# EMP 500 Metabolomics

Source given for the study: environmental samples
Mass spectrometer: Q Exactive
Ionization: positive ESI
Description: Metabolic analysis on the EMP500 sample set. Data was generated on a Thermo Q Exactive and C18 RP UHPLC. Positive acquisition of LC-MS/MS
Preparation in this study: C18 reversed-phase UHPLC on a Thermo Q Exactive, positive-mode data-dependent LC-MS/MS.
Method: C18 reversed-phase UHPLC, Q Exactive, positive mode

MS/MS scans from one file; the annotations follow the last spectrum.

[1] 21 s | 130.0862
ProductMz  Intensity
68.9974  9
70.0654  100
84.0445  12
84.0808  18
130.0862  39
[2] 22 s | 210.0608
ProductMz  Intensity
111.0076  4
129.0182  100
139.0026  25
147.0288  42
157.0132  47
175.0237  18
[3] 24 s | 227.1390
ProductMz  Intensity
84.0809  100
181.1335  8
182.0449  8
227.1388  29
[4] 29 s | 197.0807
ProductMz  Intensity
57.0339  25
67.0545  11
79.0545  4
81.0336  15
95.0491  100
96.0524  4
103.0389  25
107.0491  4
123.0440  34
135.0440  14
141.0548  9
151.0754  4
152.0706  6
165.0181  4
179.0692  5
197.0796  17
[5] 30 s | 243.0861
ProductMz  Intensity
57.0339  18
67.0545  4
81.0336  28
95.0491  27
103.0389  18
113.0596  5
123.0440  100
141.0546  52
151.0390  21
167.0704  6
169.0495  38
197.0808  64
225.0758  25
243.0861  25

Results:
1 (130.0862): The ion is C6H12NO2+. Confidence 0.99.
Annotated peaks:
68.9974 = C3HO2+ (C3H11N lost)
70.0654 = C4H8N+ (C2H4O2 lost)
84.0445 = C4H6NO+ (C2H6O lost)
84.0808 = C5H10N+ (CH2O2 lost)
130.0862 = precursor
2 (210.0608): Level 2: Citric acid | C6H8O7 | [M+NH4]+ | C(C(=O)O)C(O)(CC(=O)O)C(=O)O. (Organic acids and derivatives > Carboxylic acids and derivatives).
Annotated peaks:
111.0076 = C5H3O3+ (CH9NO4 lost)
129.0182 = C5H5O4+ (CH7NO3 lost)
147.0288 = C5H7O5+ (CH5NO2 lost)
157.0132 = C6H5O5+ (2 H2O + NH3 lost)
175.0237 = C6H7O6+ (H2O + NH3 lost)
3 (227.1390): Ion C11H19N2O3+, likely [M+H]+ of C11H18N2O3; structure open. Likely class: Carboxylic acids and derivatives.
Annotated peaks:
84.0809 = C5H10N+
181.1335 = C10H17N2O+ (CH2O2 lost)
227.1388 = precursor
4 (197.0807): The ion is C10H13O4+.
Annotated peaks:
57.0339 = C3H5O+
67.0545 = C5H7+
79.0545 = C6H7+
81.0336 = C5H5O+
95.0491 = C6H7O+
103.0389 = C4H7O3+ (C6H6O lost)
107.0491 = C7H7O+ (C3H6O3 lost)
123.0440 = C7H7O2+ (C3H6O2 lost)
135.0440 = C8H7O2+ (C2H6O2 lost)
141.0548 = C7H9O3+ (C3H4O lost)
151.0754 = C9H11O2+ (CH2O2 lost)
197.0796 = precursor
5 (243.0861): The ion is C11H15O6+.
Annotated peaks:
57.0339 = C3H5O+
67.0545 = C5H7+
81.0336 = C5H5O+
95.0491 = C6H7O+
103.0389 = C4H7O3+
113.0596 = C6H9O2+
123.0440 = C7H7O2+
141.0546 = C7H9O3+
151.0390 = C8H7O3+ (C3H8O3 lost)
167.0704 = C9H11O3+ (C2H4O3 lost)
169.0495 = C8H9O4+ (C3H6O2 lost)
197.0808 = C10H13O4+ (CH2O2 lost)
225.0758 = C11H13O5+ (H2O lost)
243.0861 = precursor
